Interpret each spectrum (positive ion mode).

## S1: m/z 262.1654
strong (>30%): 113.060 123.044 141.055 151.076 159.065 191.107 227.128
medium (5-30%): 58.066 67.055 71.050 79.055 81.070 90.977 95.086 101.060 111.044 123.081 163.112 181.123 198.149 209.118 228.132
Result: Assigned ions: 227.128 C12H19O4+, 191.107 C12H15O2+, 159.065 C7H11O4+, 141.055 C7H9O3+, 123.044 C7H7O2+, 113.060 C6H9O2+. Likely formula C12H20O5 ([M+NH4]+, ion C12H24NO5+). (p = 0.98). Eluted at 3.1 min.

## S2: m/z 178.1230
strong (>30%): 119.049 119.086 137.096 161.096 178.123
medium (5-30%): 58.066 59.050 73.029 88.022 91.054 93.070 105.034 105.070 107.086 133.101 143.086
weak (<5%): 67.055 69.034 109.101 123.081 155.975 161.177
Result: Assigned ions: 161.096 C11H13O+, 137.096 C9H13O+, 119.086 C9H11+. The ion is C11H16NO+. (p = 0.92). Eluted at 3.1 min.

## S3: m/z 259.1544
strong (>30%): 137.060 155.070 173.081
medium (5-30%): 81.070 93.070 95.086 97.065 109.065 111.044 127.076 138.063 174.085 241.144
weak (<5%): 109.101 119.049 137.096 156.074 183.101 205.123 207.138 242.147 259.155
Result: Peaks explained: 173.081 C8H13O4+, 137.060 C8H9O2+. The ion is C13H23O5+. (p = 0.99). Eluted at 3.1 min.

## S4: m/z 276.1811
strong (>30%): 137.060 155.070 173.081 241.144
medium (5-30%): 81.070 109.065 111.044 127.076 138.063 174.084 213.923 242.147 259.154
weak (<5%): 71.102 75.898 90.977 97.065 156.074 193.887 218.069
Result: Likely formula C13H22O5 ([M+NH4]+, ion C13H26NO5+). (p = 0.98). Eluted at 3.1 min.

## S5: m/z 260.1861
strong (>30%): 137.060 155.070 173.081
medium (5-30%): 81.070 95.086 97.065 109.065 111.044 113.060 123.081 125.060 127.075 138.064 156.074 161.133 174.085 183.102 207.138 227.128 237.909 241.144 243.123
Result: Peaks explained: 173.081 C8H13O4+, 137.060 C8H9O2+, 109.065 C7H9O+, 81.070 C6H9+. Likely formula C13H22O4 ([M+NH4]+, ion C13H26NO4+). (p = 0.95). Eluted at 3.1 min.

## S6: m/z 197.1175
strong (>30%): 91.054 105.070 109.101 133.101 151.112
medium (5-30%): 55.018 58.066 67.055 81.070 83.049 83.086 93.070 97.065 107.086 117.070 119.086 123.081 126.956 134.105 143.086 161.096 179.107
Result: Assigned ions: 133.101 C10H13+, 91.054 C7H7+. The ion is C11H17O3+. (p = 1.00). Eluted at 3.1 min.

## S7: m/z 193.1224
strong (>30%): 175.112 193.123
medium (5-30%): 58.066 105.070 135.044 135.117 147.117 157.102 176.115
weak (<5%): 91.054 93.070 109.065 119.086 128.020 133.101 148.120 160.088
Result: Peaks explained: 175.112 C12H15O+, 157.102 C12H13+, 147.117 C11H15+, 135.044 C8H7O2+. Likely formula C12H16O2 ([M+H]+, ion C12H17O2+). (p = 0.90). Eluted at 3.2 min.

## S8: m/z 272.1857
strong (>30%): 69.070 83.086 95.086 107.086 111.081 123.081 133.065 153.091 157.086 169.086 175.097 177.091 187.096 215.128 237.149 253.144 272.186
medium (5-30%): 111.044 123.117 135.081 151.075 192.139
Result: Fragment formulas: 215.128 C11H19O4+, 157.086 C8H13O3+, 123.081 C8H11O+, 111.081 C7H11O+, 83.086 C6H11+, 69.070 C5H9+. The ion is C14H26NO4+. (p = 0.99). Eluted at 3.2 min.

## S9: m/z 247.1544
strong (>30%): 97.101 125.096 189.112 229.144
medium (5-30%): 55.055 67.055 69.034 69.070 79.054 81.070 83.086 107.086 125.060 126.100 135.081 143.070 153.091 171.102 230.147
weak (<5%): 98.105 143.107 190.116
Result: Level 3: related to the [M+H]+ ion of Azelaic acid, O=C(O)CCCCCCCC(=O)O, with +C3H6O (+58.0419 Da). Likely C12H22O5, observed as [M+H]+. The link is tentative. Eluted at 3.2 min.

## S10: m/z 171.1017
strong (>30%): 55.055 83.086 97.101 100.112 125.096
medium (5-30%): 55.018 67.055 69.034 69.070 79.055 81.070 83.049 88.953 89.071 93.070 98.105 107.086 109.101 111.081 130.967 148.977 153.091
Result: Fragment formulas: 97.101 C7H13+, 55.055 C4H7+. The ion is C9H15O3+. Class: Lactones. (p = 1.00). Eluted at 3.2 min.

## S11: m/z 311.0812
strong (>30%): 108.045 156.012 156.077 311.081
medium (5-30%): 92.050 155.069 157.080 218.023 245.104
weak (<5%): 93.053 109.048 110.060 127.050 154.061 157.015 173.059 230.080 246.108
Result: Fragments: 245.104 C12H13N4O2+, 218.023 C6H8N3O4S+, 156.077 C6H10N3O2+, 156.012 C6H6NO2S+, 108.045 C6H6NO+, 92.050 C6H6N+. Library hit: Sulfadimethoxine; C12H14N4O4S; [M+H]+; COc1cc(NS(=O)(=O)c2ccc(N)cc2)nc(OC)n1. Ambiguous: Sulfadoxine (COc1ncnc(NS(=O)(=O)c2ccc(N)cc2)c1OC) fits too. (Benzenoids > Benzene and substituted derivatives). Eluted at 3.2 min.

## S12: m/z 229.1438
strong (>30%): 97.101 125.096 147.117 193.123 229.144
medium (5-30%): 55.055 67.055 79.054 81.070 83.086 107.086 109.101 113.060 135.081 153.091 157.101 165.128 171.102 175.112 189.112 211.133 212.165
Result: Fragments: 193.123 C12H17O2+, 147.117 C11H15+, 125.096 C8H13O+, 97.101 C7H13+. Likely formula C12H20O4 ([M+H]+, ion C12H21O4+). (p = 0.93). Eluted at 3.3 min.
Possible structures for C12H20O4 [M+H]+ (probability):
  9-oxo-9-prop-2-enoxynonanoic acid, C=CCOC(=O)CCCCCCCC(=O)O (in silico) 7%
  1,5-dioxacyclotetradecane-6,14-dione, O=C1CCCCCCCC(=O)OCCCO1 4%
  9,11-dioxododecanoic acid, CC(=O)CC(=O)CCCCCCCC(=O)O 4%
  2-methyl-1,4-dioxacyclotridecane-5,13-dione, CC1COC(=O)CCCCCCCC(=O)O1 3%
  none of these 82%

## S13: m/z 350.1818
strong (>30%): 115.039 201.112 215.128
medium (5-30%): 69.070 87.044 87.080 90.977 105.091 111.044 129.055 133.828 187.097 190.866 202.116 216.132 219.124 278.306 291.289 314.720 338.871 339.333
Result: Fragments: 215.128 C11H19O4+, 201.112 C10H17O4+, 115.039 C5H7O3+, 69.070 C5H9+. Likely formula C15H24O8 ([M+NH4]+, ion C15H28NO8+). Class: Carboxylic acids and derivatives. (p = 0.97). Eluted at 3.3 min.
Possible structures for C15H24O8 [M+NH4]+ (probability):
  CC(C)(COC(=O)CCCC(=O)O)COC(=O)CCCC(=O)O (in silico) 9%
  COC(=O)CCC(=O)OCC(C)(C)COC(=O)CCC(=O)OC (in silico) 4%
  none of these 87%

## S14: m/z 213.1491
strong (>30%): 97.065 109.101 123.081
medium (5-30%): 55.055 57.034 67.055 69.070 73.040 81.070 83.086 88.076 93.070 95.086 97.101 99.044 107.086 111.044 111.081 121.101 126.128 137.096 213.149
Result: The ion is C12H21O3+. (p = 1.00). Eluted at 3.3 min.

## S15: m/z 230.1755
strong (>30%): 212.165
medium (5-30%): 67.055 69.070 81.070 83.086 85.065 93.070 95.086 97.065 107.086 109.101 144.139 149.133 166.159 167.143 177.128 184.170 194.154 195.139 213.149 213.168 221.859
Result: Peaks explained: 212.165 C12H22NO2+, 166.159 C11H20N+, 149.133 C11H17+, 109.101 C8H13+. The ion is C12H24NO3+. (p = 0.99). Eluted at 3.4 min.

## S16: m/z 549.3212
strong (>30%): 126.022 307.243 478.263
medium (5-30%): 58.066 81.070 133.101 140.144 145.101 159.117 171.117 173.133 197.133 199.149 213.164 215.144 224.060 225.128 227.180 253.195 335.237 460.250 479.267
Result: Fragments: 478.263 C26H40NO5S+, 126.022 C2H8NO3S+, 58.066 C3H8N+. Likely formula C26H45NO8S ([M+NH4]+, ion C26H49N2O8S+). Class: Steroids and steroid derivatives. (p = 0.71). Eluted at 3.4 min.
Possible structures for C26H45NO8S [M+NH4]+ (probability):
  CC(CC(O)C(=O)NCCS(=O)(=O)O)C1CCC2C3C(O)CC4CC(O)CCC4(C)C3CC(O)C12C 11%
  CC(CC(O)C(=O)NCCS(=O)(=O)O)C1CC(O)C2C3C(O)CC4CC(O)CCC4(C)C3CCC12C 3%
  none of these 86%

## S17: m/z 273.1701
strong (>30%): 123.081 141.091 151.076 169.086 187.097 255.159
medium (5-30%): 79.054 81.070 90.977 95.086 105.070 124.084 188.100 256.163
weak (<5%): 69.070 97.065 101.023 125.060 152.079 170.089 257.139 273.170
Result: Assigned ions: 255.159 C14H23O4+, 187.097 C9H15O4+, 169.086 C9H13O3+, 141.091 C8H13O2+, 123.081 C8H11O+, 81.070 C6H9+. The ion is C14H25O5+. (p = 0.99). Eluted at 3.4 min.

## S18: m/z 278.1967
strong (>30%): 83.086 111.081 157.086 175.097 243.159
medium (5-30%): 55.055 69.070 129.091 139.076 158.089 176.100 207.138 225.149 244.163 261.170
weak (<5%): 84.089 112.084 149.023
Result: Main product ions: 243.159 C13H23O4+, 175.097 C8H15O4+. Likely formula C13H24O5 ([M+NH4]+, ion C13H28NO5+). Class: Hydroxy acids and derivatives. (p = 1.00). Eluted at 3.4 min.
Possible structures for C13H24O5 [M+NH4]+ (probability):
  CC(C)(CO)COC(=O)CCCCCCC(=O)O (in silico) 17%
  8-(5-hydroxypentoxy)-8-oxooctanoic acid, O=C(O)CCCCCCC(=O)OCCCCCO 8%
  none of these 75%

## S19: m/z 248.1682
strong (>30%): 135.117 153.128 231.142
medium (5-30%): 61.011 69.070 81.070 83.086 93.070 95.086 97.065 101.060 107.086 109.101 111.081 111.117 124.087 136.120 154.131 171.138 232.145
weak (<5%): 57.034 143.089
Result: Peaks explained: 231.142 C12H23O2S+, 153.128 C10H17O+, 135.117 C10H15+. The ion is C12H26NO2S+. (p = 0.98). Eluted at 3.5 min.

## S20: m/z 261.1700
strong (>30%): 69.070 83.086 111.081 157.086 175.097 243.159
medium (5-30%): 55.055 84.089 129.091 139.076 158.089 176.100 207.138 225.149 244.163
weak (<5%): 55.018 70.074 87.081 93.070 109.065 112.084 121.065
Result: Fragment formulas: 243.159 C13H23O4+, 175.097 C8H15O4+, 157.086 C8H13O3+, 111.081 C7H11O+, 83.086 C6H11+, 69.070 C5H9+. Likely formula C13H24O5 ([M+H]+, ion C13H25O5+). Class: Hydroxy acids and derivatives. (p = 1.00). Eluted at 3.5 min.
Possible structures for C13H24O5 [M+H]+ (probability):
  CC(C)(CO)COC(=O)CCCCCCC(=O)O (in silico) 12%
  8-(5-hydroxypentoxy)-8-oxooctanoic acid, O=C(O)CCCCCCC(=O)OCCCCCO 6%
  none of these 82%

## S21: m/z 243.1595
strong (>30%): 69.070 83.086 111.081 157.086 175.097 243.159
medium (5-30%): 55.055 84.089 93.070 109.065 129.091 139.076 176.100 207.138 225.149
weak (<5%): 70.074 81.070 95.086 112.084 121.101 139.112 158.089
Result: Peaks explained: 175.097 C8H15O4+, 83.086 C6H11+, 69.070 C5H9+. The ion is C13H23O4+. (p = 0.99). Eluted at 3.5 min.

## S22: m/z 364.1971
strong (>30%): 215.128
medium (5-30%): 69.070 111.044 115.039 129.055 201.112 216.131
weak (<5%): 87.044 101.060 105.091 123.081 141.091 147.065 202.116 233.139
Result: Main product ions: 215.128 C11H19O4+, 201.112 C10H17O4+. Likely formula C16H26O8 ([M+NH4]+, ion C16H30NO8+). Class: Carboxylic acids and derivatives. (p = 1.00). Eluted at 3.5 min.

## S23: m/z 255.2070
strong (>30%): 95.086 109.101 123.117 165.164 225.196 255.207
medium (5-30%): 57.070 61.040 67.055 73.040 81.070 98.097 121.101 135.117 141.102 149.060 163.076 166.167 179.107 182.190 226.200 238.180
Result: Fragment formulas: 225.196 C13H25N2O+, 165.164 C12H21+, 123.117 C9H15+, 109.101 C8H13+. The ion is C14H27N2O2+. (p = 0.95). Eluted at 3.5 min.

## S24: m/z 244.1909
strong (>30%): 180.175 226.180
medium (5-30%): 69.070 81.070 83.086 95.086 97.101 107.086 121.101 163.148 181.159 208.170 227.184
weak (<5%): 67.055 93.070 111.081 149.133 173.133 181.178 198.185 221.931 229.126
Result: Assigned ions: 226.180 C13H24NO2+, 180.175 C12H22N+. Likely formula C13H25NO3 ([M+H]+, ion C13H26NO3+). Class: Fatty Acyls. (p = 0.97). Eluted at 3.7 min.
Possible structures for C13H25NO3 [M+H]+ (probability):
  13-amino-13-oxotridecanoic acid, NC(=O)CCCCCCCCCCCC(=O)O (in silico) 21%
  none of these 79%

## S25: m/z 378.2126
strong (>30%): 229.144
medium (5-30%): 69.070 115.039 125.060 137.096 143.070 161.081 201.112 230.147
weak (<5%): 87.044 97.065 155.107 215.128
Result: Fragments: 229.144 C12H21O4+, 201.112 C10H17O4+, 143.070 C7H11O3+, 125.060 C7H9O2+, 115.039 C5H7O3+, 69.070 C5H9+. Likely formula C17H28O8 ([M+NH4]+, ion C17H32NO8+). Class: Carboxylic acids and derivatives. (p = 0.92). Eluted at 3.7 min.
Possible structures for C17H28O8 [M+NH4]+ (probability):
  CC(C)(COC(=O)CCCCCC(=O)O)COC(=O)CCCC(=O)O (in silico) 15%
  none of these 85%

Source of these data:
Sample origin: Mus musculus
Instrument: Q Exactive
Method: C18 positive mode DDA Q Exactive
Material: serum
Project: Maternal Infant Mouse Antibiotics
